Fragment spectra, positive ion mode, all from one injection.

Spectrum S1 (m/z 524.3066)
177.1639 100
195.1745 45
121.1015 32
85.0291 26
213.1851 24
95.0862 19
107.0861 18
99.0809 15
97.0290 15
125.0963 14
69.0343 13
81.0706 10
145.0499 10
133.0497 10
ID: Likely formula C24H42O11 ([M+NH4]+, ion C24H46NO11+). Class: Prenol lipids. Energy setting: 27.5.
Assigned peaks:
213.1851: C13H25O2+
195.1745: C13H23O+
177.1639: C13H21+
145.0499: C6H9O4+
133.0497: C5H9O4+
125.0963: C8H13O+
121.1015: C9H13+
107.0861: C8H11+
99.0809: C6H11O+
97.0290: C5H5O2+
95.0862: C7H11+
85.0291: C4H5O2+
81.0706: C6H9+
69.0343: C4H5O+

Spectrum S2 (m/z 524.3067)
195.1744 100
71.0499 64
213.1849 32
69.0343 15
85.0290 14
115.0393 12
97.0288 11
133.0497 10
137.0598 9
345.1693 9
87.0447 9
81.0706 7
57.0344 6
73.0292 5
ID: Likely formula C24H42O11 ([M+NH4]+, ion C24H46NO11+). Energy setting: 27.5.
Assigned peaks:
213.1849: C13H25O2+
195.1744: C13H23O+
137.0598: C8H9O2+
133.0497: C5H9O4+
115.0393: C5H7O3+
97.0288: C5H5O2+
87.0447: C4H7O2+
85.0290: C4H5O2+
81.0706: C6H9+
73.0292: C3H5O2+
71.0499: C4H7O+
69.0343: C4H5O+
57.0344: C3H5O+

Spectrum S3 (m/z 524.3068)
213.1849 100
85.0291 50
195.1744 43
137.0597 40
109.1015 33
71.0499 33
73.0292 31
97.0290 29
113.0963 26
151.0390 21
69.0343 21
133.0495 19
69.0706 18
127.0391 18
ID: Likely formula C24H42O11 ([M+NH4]+, ion C24H46NO11+). Energy setting: 27.5.
Assigned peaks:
213.1849: C13H25O2+
195.1744: C13H23O+
151.0390: C8H7O3+
137.0597: C8H9O2+
133.0495: C5H9O4+
127.0391: C6H7O3+
113.0963: C7H13O+
109.1015: C8H13+
97.0290: C5H5O2+
85.0291: C4H5O2+
73.0292: C3H5O2+
71.0499: C4H7O+
69.0706: C5H9+
69.0343: C4H5O+

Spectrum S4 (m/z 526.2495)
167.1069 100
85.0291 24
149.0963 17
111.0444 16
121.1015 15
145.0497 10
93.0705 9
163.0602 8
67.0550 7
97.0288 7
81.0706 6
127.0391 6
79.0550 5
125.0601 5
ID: Likely formula C22H36O13 ([M+NH4]+, ion C22H40NO13+). Energy setting: 27.5.
Assigned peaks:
167.1069: C10H15O2+
163.0602: C6H11O5+
149.0963: C10H13O+
145.0497: C6H9O4+
127.0391: C6H7O3+
125.0601: C7H9O2+
121.1015: C9H13+
111.0444: C6H7O2+
97.0288: C5H5O2+
93.0705: C7H9+
85.0291: C4H5O2+
81.0706: C6H9+
79.0550: C6H7+
67.0550: C5H7+

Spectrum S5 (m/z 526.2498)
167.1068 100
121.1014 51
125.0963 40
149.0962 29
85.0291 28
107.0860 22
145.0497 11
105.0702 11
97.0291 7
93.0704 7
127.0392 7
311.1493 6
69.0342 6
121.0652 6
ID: Likely formula C22H36O13 ([M+NH4]+, ion C22H40NO13+). Energy setting: 27.5.
Assigned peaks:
167.1068: C10H15O2+
149.0962: C10H13O+
145.0497: C6H9O4+
127.0392: C6H7O3+
125.0963: C8H13O+
121.1014: C9H13+
121.0652: C8H9O+
107.0860: C8H11+
105.0702: C8H9+
97.0291: C5H5O2+
93.0704: C7H9+
85.0291: C4H5O2+
69.0342: C4H5O+

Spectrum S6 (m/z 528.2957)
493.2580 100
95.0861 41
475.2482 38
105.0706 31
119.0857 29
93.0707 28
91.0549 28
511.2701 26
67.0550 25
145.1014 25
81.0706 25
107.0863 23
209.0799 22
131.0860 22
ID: Likely formula C30H38O7 ([M+NH4]+, ion C30H42NO7+). Energy setting: 27.5.
Assigned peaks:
511.2701: C30H39O7+
493.2580: C30H37O6+
475.2482: C30H35O5+
145.1014: C11H13+
131.0860: C10H11+
119.0857: C9H11+
107.0863: C8H11+
105.0706: C8H9+
95.0861: C7H11+
93.0707: C7H9+
91.0549: C7H7+
81.0706: C6H9+
67.0550: C5H7+

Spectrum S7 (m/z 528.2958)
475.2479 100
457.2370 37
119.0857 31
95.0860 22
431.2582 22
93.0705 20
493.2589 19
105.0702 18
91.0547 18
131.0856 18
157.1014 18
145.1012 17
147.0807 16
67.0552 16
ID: Likely formula C30H38O7 ([M+NH4]+, ion C30H42NO7+). Energy setting: 27.5.
Assigned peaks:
493.2589: C30H37O6+
475.2479: C30H35O5+
457.2370: C30H33O4+
431.2582: C29H35O3+
157.1014: C12H13+
147.0807: C10H11O+
145.1012: C11H13+
131.0856: C10H11+
119.0857: C9H11+
105.0702: C8H9+
95.0860: C7H11+
93.0705: C7H9+
91.0547: C7H7+
67.0552: C5H7+

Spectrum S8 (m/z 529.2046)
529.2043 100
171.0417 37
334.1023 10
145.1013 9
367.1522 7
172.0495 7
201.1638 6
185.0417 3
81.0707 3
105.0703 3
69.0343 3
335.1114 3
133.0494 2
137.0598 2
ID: Likely formula C26H34O10 ([M+Na]+, ion C26H34NaO10+). Energy setting: 27.5.
Assigned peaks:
529.2043: precursor
367.1522: C20H24NaO5+
335.1114: C15H20NaO7+
334.1023: C15H19NaO7+•
201.1638: C15H21+
185.0417: C6H10NaO5+
172.0495: C9H9NaO2+•
171.0417: C9H8NaO2+
145.1013: C11H13+
137.0598: C8H9O2+
133.0494: C5H9O4+
105.0703: C8H9+
81.0707: C6H9+
69.0343: C4H5O+

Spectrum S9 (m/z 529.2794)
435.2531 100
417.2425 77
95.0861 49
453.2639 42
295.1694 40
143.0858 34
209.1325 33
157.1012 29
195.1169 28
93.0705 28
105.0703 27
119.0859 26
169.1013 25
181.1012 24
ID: Ion formula C30H41O8+; adduct and structure open. Energy setting: 27.5.
Assigned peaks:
453.2639: C28H37O5+
435.2531: C28H35O4+
417.2425: C28H33O3+
295.1694: C20H23O2+
209.1325: C16H17+
195.1169: C15H15+
181.1012: C14H13+
169.1013: C13H13+
157.1012: C12H13+
143.0858: C11H11+
119.0859: C9H11+
105.0703: C8H9+
95.0861: C7H11+
93.0705: C7H9+

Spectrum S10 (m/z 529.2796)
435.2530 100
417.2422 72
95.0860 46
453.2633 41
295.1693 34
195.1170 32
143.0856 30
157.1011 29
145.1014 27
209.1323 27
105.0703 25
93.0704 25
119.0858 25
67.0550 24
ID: Ion formula C30H41O8+; adduct and structure open. Energy setting: 27.5.
Assigned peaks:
453.2633: C28H37O5+
435.2530: C28H35O4+
417.2422: C28H33O3+
295.1693: C20H23O2+
209.1323: C16H17+
195.1170: C15H15+
157.1011: C12H13+
145.1014: C11H13+
143.0856: C11H11+
119.0858: C9H11+
105.0703: C8H9+
95.0860: C7H11+
93.0704: C7H9+
67.0550: C5H7+

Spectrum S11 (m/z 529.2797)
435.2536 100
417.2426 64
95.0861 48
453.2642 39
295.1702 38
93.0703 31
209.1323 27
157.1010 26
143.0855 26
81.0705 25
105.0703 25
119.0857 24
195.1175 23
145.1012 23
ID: Ion formula C30H41O8+; adduct and structure open. Energy setting: 27.5.
Assigned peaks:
453.2642: C28H37O5+
435.2536: C28H35O4+
417.2426: C28H33O3+
295.1702: C20H23O2+
209.1323: C16H17+
195.1175: C15H15+
157.1010: C12H13+
145.1012: C11H13+
143.0855: C11H11+
119.0857: C9H11+
105.0703: C8H9+
95.0861: C7H11+
93.0703: C7H9+
81.0705: C6H9+

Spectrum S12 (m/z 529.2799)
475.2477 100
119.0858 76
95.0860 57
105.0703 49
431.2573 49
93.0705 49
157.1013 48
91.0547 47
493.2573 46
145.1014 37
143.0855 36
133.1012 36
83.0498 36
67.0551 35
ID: Ion formula C30H41O8+; adduct and structure open. Energy setting: 27.5.
Assigned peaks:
475.2477: C30H35O5+
157.1013: C12H13+
145.1014: C11H13+
143.0855: C11H11+
133.1012: C10H13+
119.0858: C9H11+
105.0703: C8H9+
95.0860: C7H11+
93.0705: C7H9+
91.0547: C7H7+
83.0498: C5H7O+
67.0551: C5H7+

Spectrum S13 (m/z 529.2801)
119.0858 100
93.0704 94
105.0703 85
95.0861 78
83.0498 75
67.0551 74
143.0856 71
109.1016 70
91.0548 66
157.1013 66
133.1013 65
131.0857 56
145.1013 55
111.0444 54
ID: Ion formula C30H41O8+; adduct and structure open. Energy setting: 27.5.
Assigned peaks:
157.1013: C12H13+
145.1013: C11H13+
143.0856: C11H11+
133.1013: C10H13+
131.0857: C10H11+
119.0858: C9H11+
111.0444: C6H7O2+
109.1016: C8H13+
105.0703: C8H9+
95.0861: C7H11+
93.0704: C7H9+
91.0548: C7H7+
83.0498: C5H7O+
67.0551: C5H7+

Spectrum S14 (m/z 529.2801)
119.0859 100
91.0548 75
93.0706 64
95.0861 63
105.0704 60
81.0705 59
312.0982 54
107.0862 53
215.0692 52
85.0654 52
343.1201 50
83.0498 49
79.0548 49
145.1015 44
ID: Ion formula C30H41O8+; adduct and structure open. Energy setting: 27.5.
Assigned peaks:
145.1015: C11H13+
119.0859: C9H11+
107.0862: C8H11+
105.0704: C8H9+
95.0861: C7H11+
93.0706: C7H9+
91.0548: C7H7+
85.0654: C5H9O+
83.0498: C5H7O+
81.0705: C6H9+
79.0548: C6H7+

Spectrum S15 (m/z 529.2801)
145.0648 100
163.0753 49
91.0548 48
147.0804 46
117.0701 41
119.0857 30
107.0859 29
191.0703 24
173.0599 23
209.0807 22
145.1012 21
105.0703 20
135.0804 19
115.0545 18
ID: Ion formula C30H41O8+; adduct and structure open. Energy setting: 27.5.
Assigned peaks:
209.0807: C11H13O4+
191.0703: C11H11O3+
173.0599: C11H9O2+
163.0753: C10H11O2+
147.0804: C10H11O+
145.1012: C11H13+
145.0648: C10H9O+
135.0804: C9H11O+
119.0857: C9H11+
117.0701: C9H9+
115.0545: C9H7+
107.0859: C8H11+
105.0703: C8H9+
91.0548: C7H7+

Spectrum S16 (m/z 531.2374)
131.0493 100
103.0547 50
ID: Ion formula C32H35O7+; adduct and structure open. Class: Tannins. Energy setting: 27.5.
Assigned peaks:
131.0493: C9H7O+
103.0547: C8H7+

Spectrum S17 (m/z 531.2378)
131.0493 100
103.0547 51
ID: Ion formula C32H35O7+; adduct and structure open. Class: Tannins. Energy setting: 27.5.
Assigned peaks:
131.0493: C9H7O+
103.0547: C8H7+

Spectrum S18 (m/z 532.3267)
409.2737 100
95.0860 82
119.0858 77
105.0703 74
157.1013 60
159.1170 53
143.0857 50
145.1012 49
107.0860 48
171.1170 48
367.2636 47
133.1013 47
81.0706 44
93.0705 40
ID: Ion formula C30H46NO7+; adduct and structure open. Energy setting: 27.5.
Assigned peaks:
409.2737: C27H37O3+
367.2636: C25H35O2+
171.1170: C13H15+
159.1170: C12H15+
157.1013: C12H13+
145.1012: C11H13+
143.0857: C11H11+
133.1013: C10H13+
119.0858: C9H11+
107.0860: C8H11+
105.0703: C8H9+
95.0860: C7H11+
93.0705: C7H9+
81.0706: C6H9+

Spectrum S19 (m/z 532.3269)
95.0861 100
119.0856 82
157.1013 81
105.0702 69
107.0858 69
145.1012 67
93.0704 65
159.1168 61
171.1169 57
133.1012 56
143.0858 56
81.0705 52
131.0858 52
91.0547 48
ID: Ion formula C30H46NO7+; adduct and structure open. Energy setting: 27.5.
Assigned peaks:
171.1169: C13H15+
159.1168: C12H15+
157.1013: C12H13+
145.1012: C11H13+
143.0858: C11H11+
133.1012: C10H13+
131.0858: C10H11+
119.0856: C9H11+
107.0858: C8H11+
105.0702: C8H9+
95.0861: C7H11+
93.0704: C7H9+
91.0547: C7H7+
81.0705: C6H9+

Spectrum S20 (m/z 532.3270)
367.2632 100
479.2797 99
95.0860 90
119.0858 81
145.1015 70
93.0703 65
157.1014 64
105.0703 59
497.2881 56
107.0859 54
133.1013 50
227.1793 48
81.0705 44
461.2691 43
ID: Likely formula C30H42O7 ([M+NH4]+, ion C30H46NO7+). Energy setting: 27.5.
Assigned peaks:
479.2797: C30H39O5+
461.2691: C30H37O4+
367.2632: C25H35O2+
227.1793: C17H23+
157.1014: C12H13+
145.1015: C11H13+
133.1013: C10H13+
119.0858: C9H11+
107.0859: C8H11+
105.0703: C8H9+
95.0860: C7H11+
93.0703: C7H9+
81.0705: C6H9+

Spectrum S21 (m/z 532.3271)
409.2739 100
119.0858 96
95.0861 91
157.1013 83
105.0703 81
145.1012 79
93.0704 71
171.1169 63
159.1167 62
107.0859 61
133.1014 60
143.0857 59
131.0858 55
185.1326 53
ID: Ion formula C30H46NO7+; adduct and structure open. Energy setting: 27.5.
Assigned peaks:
409.2739: C27H37O3+
185.1326: C14H17+
171.1169: C13H15+
159.1167: C12H15+
157.1013: C12H13+
145.1012: C11H13+
143.0857: C11H11+
133.1014: C10H13+
131.0858: C10H11+
119.0858: C9H11+
107.0859: C8H11+
105.0703: C8H9+
95.0861: C7H11+
93.0704: C7H9+

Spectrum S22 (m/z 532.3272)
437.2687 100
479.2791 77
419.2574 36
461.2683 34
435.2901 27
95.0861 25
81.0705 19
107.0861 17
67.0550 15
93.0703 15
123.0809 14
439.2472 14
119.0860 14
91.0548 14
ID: Likely formula C30H42O7 ([M+NH4]+, ion C30H46NO7+). Energy setting: 27.5.
Assigned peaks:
479.2791: C30H39O5+
461.2683: C30H37O4+
437.2687: C28H37O4+
435.2901: C29H39O3+
419.2574: C28H35O3+
123.0809: C8H11O+
119.0860: C9H11+
107.0861: C8H11+
95.0861: C7H11+
93.0703: C7H9+
91.0548: C7H7+
81.0705: C6H9+
67.0550: C5H7+

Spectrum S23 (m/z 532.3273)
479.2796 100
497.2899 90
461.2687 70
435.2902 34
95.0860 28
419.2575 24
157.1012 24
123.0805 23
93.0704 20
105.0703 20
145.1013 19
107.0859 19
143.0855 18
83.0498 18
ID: Ion formula C30H46NO7+; adduct and structure open. Energy setting: 27.5.
Assigned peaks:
497.2899: C30H41O6+
479.2796: C30H39O5+
461.2687: C30H37O4+
435.2902: C29H39O3+
419.2575: C28H35O3+
157.1012: C12H13+
145.1013: C11H13+
143.0855: C11H11+
123.0805: C8H11O+
107.0859: C8H11+
105.0703: C8H9+
95.0860: C7H11+
93.0704: C7H9+
83.0498: C5H7O+

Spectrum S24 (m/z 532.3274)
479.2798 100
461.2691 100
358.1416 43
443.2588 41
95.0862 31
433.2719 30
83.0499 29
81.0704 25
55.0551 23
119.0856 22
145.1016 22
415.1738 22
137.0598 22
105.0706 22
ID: Likely formula C30H42O7 ([M+NH4]+, ion C30H46NO7+). Energy setting: 27.5.
Assigned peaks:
479.2798: C30H39O5+
461.2691: C30H37O4+
443.2588: C30H35O3+
358.1416: C20H22O6+•
145.1016: C11H13+
137.0598: C8H9O2+
119.0856: C9H11+
105.0706: C8H9+
95.0862: C7H11+
83.0499: C5H7O+
81.0704: C6H9+
55.0551: C4H7+

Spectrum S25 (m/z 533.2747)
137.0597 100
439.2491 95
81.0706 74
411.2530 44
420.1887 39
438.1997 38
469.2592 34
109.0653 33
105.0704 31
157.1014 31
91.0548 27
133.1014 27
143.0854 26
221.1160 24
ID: Likely formula C29H40O9 ([M+H]+, ion C29H41O9+). Energy setting: 27.5.
Assigned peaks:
469.2592: C28H37O6+
439.2491: C27H35O5+
411.2530: C26H35O4+
157.1014: C12H13+
143.0854: C11H11+
137.0597: C8H9O2+
133.1014: C10H13+
109.0653: C7H9O+
105.0704: C8H9+
91.0548: C7H7+
81.0706: C6H9+
Possible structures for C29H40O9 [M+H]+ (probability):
0.20 Roridin A, CC1=CC2OC3CC4OC(=O)C=CC=CC(C(C)O)OCCC(C)C(O)C(=O)OCC2(CC1)C4(C)C31CO1
0.05 CC1=CC(C(O)C(C)C2C3C2(C)CCC24CC56OC(=O)CC5OC(C)(C)C6CCC2C(O)C3(O)O4)OC1=O
0.75 other

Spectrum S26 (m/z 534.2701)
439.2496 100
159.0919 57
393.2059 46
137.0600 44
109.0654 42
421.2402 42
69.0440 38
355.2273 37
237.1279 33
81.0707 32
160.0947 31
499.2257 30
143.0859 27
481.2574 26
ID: Ion formula C28H40NO9+; adduct and structure open. Energy setting: 27.5.
Assigned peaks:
439.2496: C27H35O5+
393.2059: C25H29O4+
355.2273: C23H31O3+
237.1279: C17H17O+
143.0859: C11H11+
137.0600: C8H9O2+
109.0654: C7H9O+
81.0707: C6H9+

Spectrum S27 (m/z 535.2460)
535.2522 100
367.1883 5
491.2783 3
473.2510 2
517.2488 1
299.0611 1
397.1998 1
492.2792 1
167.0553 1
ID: No confident match or formula. Energy setting: 27.5.

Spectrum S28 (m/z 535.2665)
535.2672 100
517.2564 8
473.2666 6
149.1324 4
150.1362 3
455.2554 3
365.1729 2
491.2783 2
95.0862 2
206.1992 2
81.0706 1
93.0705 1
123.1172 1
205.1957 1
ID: Ion formula C30H40NaO7+; adduct and structure open. Energy setting: 27.5.
Assigned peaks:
535.2672: precursor
517.2564: C30H38NaO6+
491.2783: C29H40NaO5+
473.2666: C29H38NaO4+
455.2554: C29H36NaO3+
365.1729: C21H26NaO4+
205.1957: C15H25+
149.1324: C11H17+
123.1172: C9H15+
95.0862: C7H11+
93.0705: C7H9+
81.0706: C6H9+

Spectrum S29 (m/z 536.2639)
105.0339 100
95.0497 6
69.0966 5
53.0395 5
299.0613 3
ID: Not annotated. Energy setting: 27.5.

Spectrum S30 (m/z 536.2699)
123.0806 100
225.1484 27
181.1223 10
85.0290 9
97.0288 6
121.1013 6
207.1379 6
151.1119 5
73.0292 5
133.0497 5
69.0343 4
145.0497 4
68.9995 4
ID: Likely formula C24H38O12 ([M+NH4]+, ion C24H42NO12+). Energy setting: 27.5.
Assigned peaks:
225.1484: C13H21O3+
207.1379: C13H19O2+
181.1223: C11H17O2+
151.1119: C10H15O+
133.0497: C5H9O4+
123.0806: C8H11O+
121.1013: C9H13+
97.0288: C5H5O2+
85.0290: C4H5O2+
73.0292: C3H5O2+

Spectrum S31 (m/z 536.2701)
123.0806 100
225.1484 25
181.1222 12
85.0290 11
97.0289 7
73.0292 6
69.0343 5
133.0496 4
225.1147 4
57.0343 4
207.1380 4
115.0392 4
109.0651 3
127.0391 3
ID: Likely formula C24H38O12 ([M+NH4]+, ion C24H42NO12+). Energy setting: 27.5.
Assigned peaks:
225.1484: C13H21O3+
181.1222: C11H17O2+
133.0496: C5H9O4+
123.0806: C8H11O+
97.0289: C5H5O2+
85.0290: C4H5O2+
73.0292: C3H5O2+
69.0343: C4H5O+
57.0343: C3H5O+

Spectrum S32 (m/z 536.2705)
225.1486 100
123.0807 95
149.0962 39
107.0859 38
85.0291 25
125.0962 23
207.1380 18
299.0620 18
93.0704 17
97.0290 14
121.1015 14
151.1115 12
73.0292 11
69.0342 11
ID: Likely formula C24H38O12 ([M+NH4]+, ion C24H42NO12+). Energy setting: 27.5.
Assigned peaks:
299.0620: C9H15O11+
225.1486: C13H21O3+
207.1380: C13H19O2+
151.1115: C10H15O+
149.0962: C10H13O+
125.0962: C8H13O+
123.0807: C8H11O+
121.1015: C9H13+
107.0859: C8H11+
97.0290: C5H5O2+
93.0704: C7H9+
85.0291: C4H5O2+
73.0292: C3H5O2+
69.0342: C4H5O+
Possible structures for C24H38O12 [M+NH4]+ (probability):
0.23 CC(=O)C=CC12OC1(C)CC(OC1OC(COC3OCC(O)(CO)C3O)C(O)C(O)C1O)CC2(C)C
0.03 CC(=O)C=CC12OC(CC1(C)C)CC2(C)OC1OC(COC2OCC(O)(CO)C2O)C(O)C(O)C1O (in silico)
0.74 other

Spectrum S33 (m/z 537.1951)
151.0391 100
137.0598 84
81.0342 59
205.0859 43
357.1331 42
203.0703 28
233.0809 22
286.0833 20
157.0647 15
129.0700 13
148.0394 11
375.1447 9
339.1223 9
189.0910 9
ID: Likely formula C26H32O12 ([M+H]+, ion C26H33O12+). Class: Lignan glycosides. Energy setting: 27.5.
Assigned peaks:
375.1447: C20H23O7+
357.1331: C20H21O6+
339.1223: C20H19O5+
286.0833: C16H14O5+•
233.0809: C13H13O4+
205.0859: C12H13O3+
203.0703: C12H11O3+
189.0910: C12H13O2+
157.0647: C11H9O+
151.0391: C8H7O3+
137.0598: C8H9O2+
129.0700: C10H9+
81.0342: C5H5O+
Possible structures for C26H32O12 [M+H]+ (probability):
0.13 1-Hydroxypinoresinol 1-O-glucoside, COc1cc(C2OCC3(OC4OC(CO)C(O)C(O)C4O)C(c4ccc(O)c(OC)c4)OCC23)ccc1O
0.07 COc1cc(C2OCC(C(=O)c3ccc(OC4OC(CO)C(O)C(O)C4O)c(OC)c3)C2CO)ccc1O
0.05 COc1cc(C(=O)C2COC(c3ccc(OC4OC(CO)C(O)C(O)C4O)c(OC)c3)C2CO)ccc1O
0.75 other

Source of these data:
Source given for the study: Schisandra chinensis
MS platform: Q Exactive
Data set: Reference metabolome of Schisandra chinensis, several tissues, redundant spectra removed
